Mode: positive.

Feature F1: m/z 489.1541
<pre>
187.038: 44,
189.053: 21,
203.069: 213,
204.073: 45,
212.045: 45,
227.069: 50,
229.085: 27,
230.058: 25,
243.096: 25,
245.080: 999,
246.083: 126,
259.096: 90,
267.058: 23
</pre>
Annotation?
Ion formula C28H25O8+; adduct and structure open. Class: Coumarins and derivatives. Elutes at 231 s.
Peak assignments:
187.038 C11H7O3+
203.069 C12H11O3+
227.069 C14H11O3+
245.080 C14H13O4+
259.096 C15H15O4+

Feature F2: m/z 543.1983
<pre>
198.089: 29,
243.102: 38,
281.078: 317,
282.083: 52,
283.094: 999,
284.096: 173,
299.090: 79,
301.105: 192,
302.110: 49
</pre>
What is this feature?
Ion formula C30H32NaO8+; adduct and structure open. Elutes at 236 s.
Peak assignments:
283.094 C15H16NaO4+
299.090 C17H15O5+
301.105 C17H17O5+

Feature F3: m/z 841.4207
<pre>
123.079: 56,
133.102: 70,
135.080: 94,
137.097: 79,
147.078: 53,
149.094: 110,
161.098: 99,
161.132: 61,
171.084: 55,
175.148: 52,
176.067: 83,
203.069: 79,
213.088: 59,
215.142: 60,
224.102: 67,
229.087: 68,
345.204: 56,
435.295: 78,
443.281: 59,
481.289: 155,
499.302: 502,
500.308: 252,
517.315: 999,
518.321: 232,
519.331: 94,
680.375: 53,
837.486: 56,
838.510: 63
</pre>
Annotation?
Ion formula C42H65O17+; adduct and structure open. Elutes at 244 s.
Possible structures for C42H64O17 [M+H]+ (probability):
CC(C)(O)CCC(=O)C(C)(O)C1C(O)CC2(C)C3CC=C4C(C=C(OC5OC(CO)C(OC6OC(CO)C(O)C(O)C6O)C(O)C5O)C(=O)C4(C)C)C3(C)C(=O)CC12C, p=19%
CC(C)(O)CCC(=O)C(C)(O)C1C(O)CC2(C)C3CC=C4C(C=C(OC5OC(CO)C(O)C(O)C5OC5OC(CO)C(O)C(O)C5O)C(=O)C4(C)C)C3(C)C(=O)CC12C, p=3%
not listed, p=78%
Peak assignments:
123.079 C8H11O+
135.080 C9H11O+
149.094 C10H13O+
161.132 C12H17+
175.148 C13H19+
203.069 C12H11O3+
215.142 C15H19O+
345.204 C21H29O4+
435.295 C22H43O8+
443.281 C20H43O10+
499.302 C30H43O6+
517.315 C30H45O7+
519.331 C30H47O7+

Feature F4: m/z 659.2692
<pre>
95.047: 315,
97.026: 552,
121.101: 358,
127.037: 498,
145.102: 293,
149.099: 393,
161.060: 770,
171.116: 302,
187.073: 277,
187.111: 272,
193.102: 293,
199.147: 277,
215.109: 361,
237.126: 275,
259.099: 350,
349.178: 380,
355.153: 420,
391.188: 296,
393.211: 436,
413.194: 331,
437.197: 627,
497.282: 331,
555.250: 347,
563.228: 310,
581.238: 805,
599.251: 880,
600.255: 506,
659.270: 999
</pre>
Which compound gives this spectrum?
Formula C34H36F2N8O2S ([M+H]+), rings plus double bonds: 20. No structure assigned. Elutes at 261 s.
Peak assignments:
95.047 C4H5N3+•
127.037 C4H5N3O2+•
145.102 C8H14FO+
149.099 C7H17OS+
555.250 C31H35N6O2S+
599.251 C32H33F2N8S+ (C2H4O2 lost)
659.270 C34H37F2N8O2S+ precursor

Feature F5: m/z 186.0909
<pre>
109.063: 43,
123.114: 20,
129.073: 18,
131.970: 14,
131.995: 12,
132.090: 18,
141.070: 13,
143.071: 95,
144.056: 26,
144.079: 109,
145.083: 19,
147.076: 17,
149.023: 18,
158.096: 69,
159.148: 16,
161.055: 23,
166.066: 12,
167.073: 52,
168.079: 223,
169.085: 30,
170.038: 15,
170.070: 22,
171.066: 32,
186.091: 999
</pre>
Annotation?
C12H12NO+; most likely C12H11NO as [M+H]+. No structure assigned. Elutes at 269 s.
Peak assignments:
141.070 C11H9+ (CH3NO lost)
144.056 C10H8O+•
144.079 C10H10N+ (C2H2O lost)
158.096 C11H12N+ (CO lost)
168.079 C12H10N+ (H2O lost)
186.091 C12H12NO+ precursor

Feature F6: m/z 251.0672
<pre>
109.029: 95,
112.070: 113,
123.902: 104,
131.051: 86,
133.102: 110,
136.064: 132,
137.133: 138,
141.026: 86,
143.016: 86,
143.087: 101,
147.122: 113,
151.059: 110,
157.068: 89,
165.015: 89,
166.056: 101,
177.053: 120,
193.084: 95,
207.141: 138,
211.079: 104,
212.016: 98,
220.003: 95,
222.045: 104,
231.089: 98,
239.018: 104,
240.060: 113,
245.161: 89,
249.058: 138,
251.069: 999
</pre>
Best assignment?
No annotation. Elutes at 282 s.

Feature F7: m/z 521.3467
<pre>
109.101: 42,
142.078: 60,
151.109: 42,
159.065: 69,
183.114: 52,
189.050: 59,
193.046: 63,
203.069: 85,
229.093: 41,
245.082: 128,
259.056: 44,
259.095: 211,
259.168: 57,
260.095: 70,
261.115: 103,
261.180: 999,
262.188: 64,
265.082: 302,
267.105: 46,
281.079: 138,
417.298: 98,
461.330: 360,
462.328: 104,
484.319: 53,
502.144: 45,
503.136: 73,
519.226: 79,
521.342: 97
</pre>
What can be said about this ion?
Unknown. Elutes at 295 s.

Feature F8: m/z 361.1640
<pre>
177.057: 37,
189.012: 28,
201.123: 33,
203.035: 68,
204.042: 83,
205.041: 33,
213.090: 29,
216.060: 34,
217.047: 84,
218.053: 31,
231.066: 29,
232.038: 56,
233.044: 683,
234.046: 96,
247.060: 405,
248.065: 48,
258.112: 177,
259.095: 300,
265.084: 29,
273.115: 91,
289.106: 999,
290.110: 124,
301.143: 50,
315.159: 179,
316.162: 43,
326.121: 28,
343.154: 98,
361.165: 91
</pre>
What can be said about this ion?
C20H25O6+; most likely C20H24O6 as [M+H]+. No structure assigned. Elutes at 299 s.
Peak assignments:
233.044 C12H9O5+
259.095 C15H15O4+
289.106 C16H17O5+ (C4H8O lost)
301.143 C18H21O4+ (C2H4O2 lost)
315.159 C19H23O4+ (CH2O2 lost)
343.154 C20H23O5+ (H2O lost)
361.165 C20H25O6+ precursor

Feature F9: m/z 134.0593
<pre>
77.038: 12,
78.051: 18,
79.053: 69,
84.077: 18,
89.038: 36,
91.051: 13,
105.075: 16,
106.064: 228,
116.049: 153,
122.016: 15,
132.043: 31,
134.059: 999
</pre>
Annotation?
Ion formula C8H8NO+; adduct and structure open. Elutes at 311 s.
Possible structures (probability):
Isoindolin-1-one, OC1=NCc2ccccc21 as [M+H]+, p=17%
2-Oxindole, O=C1Cc2ccccc2N1 as [M+H]+, p=7%
N-Methylanthranilic Acid, CNc1ccccc1C(=O)O as [M+H-H2O]+, p=5%
not listed, p=71%
Peak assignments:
77.038 C6H5+ (C2H3NO lost)
79.053 C6H7+ (C2HNO lost)
89.038 C7H5+ (CH3NO lost)
106.064 C7H8N+ (CO lost)
116.049 C8H6N+ (H2O lost)
134.059 C8H8NO+ precursor

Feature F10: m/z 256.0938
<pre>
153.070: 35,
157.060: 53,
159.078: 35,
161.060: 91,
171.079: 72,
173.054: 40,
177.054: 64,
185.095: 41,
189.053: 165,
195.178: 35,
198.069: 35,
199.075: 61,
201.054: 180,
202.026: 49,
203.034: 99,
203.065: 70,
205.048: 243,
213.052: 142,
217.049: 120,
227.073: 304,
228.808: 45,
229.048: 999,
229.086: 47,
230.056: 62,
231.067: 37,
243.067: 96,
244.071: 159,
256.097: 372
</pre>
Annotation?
Not annotated. Elutes at 323 s.

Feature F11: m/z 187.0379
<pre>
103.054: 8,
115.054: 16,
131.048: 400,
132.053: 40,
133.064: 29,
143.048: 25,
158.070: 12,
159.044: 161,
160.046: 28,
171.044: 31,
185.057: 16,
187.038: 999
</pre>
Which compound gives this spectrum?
Ion formula C11H7O3+; adduct and structure open. Class: Coumarins and derivatives. Elutes at 324 s.
Peak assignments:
131.048 C9H7O+ (C2O2 lost)
143.048 C10H7O+ (CO2 lost)
159.044 C10H7O2+ (CO lost)
187.038 C11H7O3+ precursor

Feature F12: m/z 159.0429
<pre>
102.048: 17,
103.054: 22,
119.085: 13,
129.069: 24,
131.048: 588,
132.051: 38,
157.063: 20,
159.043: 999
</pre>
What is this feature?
Ion formula C10H7O2+; adduct and structure open. May be an in-source fragment. Elutes at 326 s.
Peak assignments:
131.048 C9H7O+ (CO lost)
159.043 C10H7O2+ precursor

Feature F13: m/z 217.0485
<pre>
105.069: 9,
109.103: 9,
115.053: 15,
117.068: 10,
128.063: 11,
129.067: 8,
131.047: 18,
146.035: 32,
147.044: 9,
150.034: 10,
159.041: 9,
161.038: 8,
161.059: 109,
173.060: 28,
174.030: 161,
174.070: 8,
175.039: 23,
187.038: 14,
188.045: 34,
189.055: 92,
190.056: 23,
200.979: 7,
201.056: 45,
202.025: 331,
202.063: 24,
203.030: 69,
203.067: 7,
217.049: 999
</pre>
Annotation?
C12H9O4+; most likely C12H8O4 as [M+H]+. No structure assigned. Class: Coumarins and derivatives. Elutes at 366 s.
Possible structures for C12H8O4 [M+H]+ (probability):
sphondin, COc1cc2ccc(=O)oc2c2ccoc12, p=30%
4-methoxyfuro[3,2-g]chromen-5-one, COc1c2ccoc2cc2occc(=O)c12, p=8%
Isobergaptene, COc1cc2occc2c2oc(=O)ccc12, p=6%
3-methoxyfuro[2,3-h]chromen-2-one, COc1cc2ccc3occc3c2oc1=O, p=5%
methoxsalen, COc1c2occc2cc2ccc(=O)oc12, p=4%
not listed, p=47%
Peak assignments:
161.059 C10H9O2+ (C2O2 lost)
174.030 C10H6O3+•
175.039 C10H7O3+ (C2H2O lost)
187.038 C11H7O3+ (CH2O lost)
188.045 C11H8O3+•
202.025 C11H6O4+•
217.049 C12H9O4+ precursor

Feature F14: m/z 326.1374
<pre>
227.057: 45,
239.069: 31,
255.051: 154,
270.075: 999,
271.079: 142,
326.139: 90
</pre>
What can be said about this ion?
Ion formula C19H20NO4+; adduct and structure open. Elutes at 367 s.
Peak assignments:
255.051 C14H9NO4+•
270.075 C15H12NO4+ (C4H8 lost)
326.139 C19H20NO4+ precursor

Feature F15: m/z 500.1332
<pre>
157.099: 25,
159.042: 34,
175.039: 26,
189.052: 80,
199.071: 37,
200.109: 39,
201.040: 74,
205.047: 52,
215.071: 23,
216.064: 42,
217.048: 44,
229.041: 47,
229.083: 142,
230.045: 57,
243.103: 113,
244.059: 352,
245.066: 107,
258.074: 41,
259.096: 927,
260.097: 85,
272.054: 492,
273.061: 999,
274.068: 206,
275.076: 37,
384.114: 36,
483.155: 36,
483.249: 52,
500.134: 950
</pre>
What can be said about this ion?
C28H22NO8+; most likely C28H21NO8 as [M+H]+. No structure assigned. Class: Quinolines and derivatives. Elutes at 368 s.
Possible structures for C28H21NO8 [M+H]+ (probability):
COc1cc(O)c2c(=O)c3ccc(O)c(OC4=CC(C)(C)Oc5ccc6ccc(=O)oc6c54)c3[nH]c2c1 (in silico), p=6%
Cn1c2cc(O)cc(O)c2c(=O)c2ccc3c(c21)OCC(C)(C=Cc1c(O)ccc2ccc(=O)oc12)O3 (in silico), p=4%
not listed, p=90%
Peak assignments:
216.064 C12H10NO3+
217.048 C12H9O4+
243.103 C18H13N+•
244.059 C13H10NO4+
258.074 C14H12NO4+
259.096 C15H15O4+
272.054 C14H10NO5+
273.061 C14H11NO5+•
500.134 C28H22NO8+ precursor

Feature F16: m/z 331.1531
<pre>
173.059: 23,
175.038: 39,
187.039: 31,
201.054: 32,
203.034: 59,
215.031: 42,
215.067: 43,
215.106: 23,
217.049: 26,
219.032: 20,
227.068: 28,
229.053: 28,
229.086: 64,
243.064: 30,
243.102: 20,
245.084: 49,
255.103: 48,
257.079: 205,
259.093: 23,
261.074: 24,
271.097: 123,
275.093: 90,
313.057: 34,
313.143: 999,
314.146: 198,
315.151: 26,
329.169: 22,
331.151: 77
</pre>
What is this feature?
C19H23O5+; most likely C19H22O5 as [M+H]+. No structure assigned. Elutes at 372 s.
Peak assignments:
203.034 C11H7O4+
257.079 C15H13O4+ (C4H10O lost)
271.097 C16H15O4+ (C3H8O lost)
313.143 C19H21O4+ (H2O lost)
331.151 C19H23O5+ precursor

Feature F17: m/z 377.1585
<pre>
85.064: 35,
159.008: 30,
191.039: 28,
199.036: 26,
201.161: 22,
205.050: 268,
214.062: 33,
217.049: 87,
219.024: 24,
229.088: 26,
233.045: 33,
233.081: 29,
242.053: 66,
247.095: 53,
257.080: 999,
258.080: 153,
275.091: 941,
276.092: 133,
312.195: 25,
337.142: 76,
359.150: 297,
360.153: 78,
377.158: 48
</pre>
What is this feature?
C20H25O7+; most likely C20H24O7 as [M+H]+. No structure assigned. This ion alone may not settle the call. Elutes at 380 s.
Peak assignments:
217.049 C12H9O4+
247.095 C14H15O4+
257.080 C15H13O4+
275.091 C15H15O5+
377.158 C20H25O7+ precursor

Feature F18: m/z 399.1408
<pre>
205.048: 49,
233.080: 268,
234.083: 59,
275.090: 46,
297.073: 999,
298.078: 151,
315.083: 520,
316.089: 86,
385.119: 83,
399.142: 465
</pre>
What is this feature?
C20H24NaO7+; most likely C20H24O7 as [M+Na]+. No structure assigned. Class: Coumarins and derivatives. Elutes at 382 s.
Peak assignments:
205.048 C11H9O4+
233.080 C13H13O4+
275.090 C15H15O5+
297.073 C15H14NaO5+
315.083 C15H16NaO6+ (C5H8O lost)
399.142 C20H24NaO7+ precursor

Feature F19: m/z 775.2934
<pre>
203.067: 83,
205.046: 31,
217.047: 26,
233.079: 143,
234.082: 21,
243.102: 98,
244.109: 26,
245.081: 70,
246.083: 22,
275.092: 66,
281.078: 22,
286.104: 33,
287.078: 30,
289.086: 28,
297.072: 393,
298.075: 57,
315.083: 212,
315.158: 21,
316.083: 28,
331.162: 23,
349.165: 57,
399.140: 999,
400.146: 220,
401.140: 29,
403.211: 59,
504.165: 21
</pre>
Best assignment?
Ion formula C40H48NaO14+; adduct and structure open. Class: Coumarins and derivatives. Elutes at 383 s.
Peak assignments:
203.067 C10H12NaO3+
233.079 C13H13O4+
245.081 C14H13O4+
297.072 C15H14NaO5+
315.083 C15H16NaO6+
399.140 C20H24NaO7+
403.211 C23H31O6+

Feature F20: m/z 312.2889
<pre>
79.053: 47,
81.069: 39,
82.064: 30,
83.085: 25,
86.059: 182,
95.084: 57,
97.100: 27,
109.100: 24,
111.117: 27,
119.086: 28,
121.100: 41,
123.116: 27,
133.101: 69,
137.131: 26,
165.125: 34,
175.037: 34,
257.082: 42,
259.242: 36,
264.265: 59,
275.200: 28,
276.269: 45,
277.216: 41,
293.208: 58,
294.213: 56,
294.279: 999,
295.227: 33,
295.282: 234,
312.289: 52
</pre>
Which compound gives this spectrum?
Ion formula C19H38NO2+; adduct and structure open. This ion alone may not settle the call. Elutes at 388 s.
Peak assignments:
86.059 C4H8NO+
95.084 C7H11+
121.100 C9H13+
133.101 C10H13+
294.279 C19H36NO+ (H2O lost)
312.289 C19H38NO2+ precursor

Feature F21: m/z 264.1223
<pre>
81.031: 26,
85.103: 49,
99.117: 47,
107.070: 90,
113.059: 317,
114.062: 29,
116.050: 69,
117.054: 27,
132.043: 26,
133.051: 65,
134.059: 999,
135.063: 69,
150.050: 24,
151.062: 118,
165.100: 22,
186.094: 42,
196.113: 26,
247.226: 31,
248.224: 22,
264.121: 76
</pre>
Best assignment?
C14H18NO4+; most likely C14H17NO4 as [M+H]+. No structure assigned. Class: Benzene and substituted derivatives. Elutes at 398 s.
Peak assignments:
107.070 C4H11O3+
113.059 C6H9O2+
116.050 C8H6N+
134.059 C8H8NO+
151.062 C8H9NO2+•
264.121 C14H18NO4+ precursor

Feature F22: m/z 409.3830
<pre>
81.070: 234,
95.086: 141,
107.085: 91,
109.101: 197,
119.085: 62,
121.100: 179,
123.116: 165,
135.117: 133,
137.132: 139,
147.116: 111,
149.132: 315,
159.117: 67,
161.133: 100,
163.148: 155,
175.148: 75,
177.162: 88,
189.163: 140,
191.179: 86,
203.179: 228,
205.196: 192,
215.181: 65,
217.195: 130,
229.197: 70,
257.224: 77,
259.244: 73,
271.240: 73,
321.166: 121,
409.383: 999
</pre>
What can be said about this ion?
Ion formula C30H49+; adduct and structure open. Elutes at 411 s.
Peak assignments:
81.070 C6H9+
95.086 C7H11+
107.085 C8H11+
109.101 C8H13+
119.085 C9H11+
121.100 C9H13+
123.116 C9H15+
135.117 C10H15+
137.132 C10H17+
147.116 C11H15+
149.132 C11H17+
163.148 C12H19+
175.148 C13H19+
177.162 C13H21+
189.163 C14H21+
191.179 C14H23+
203.179 C15H23+
257.224 C19H29+
271.240 C20H31+
409.383 C30H49+ precursor

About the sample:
Organism or sample type: Citrus sinensis
MS platform: maXis 4G
Preparation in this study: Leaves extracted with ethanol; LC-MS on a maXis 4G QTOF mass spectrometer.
Method: maXis 4G LC-MS
Material: leaf
Extract: ethanol
Study: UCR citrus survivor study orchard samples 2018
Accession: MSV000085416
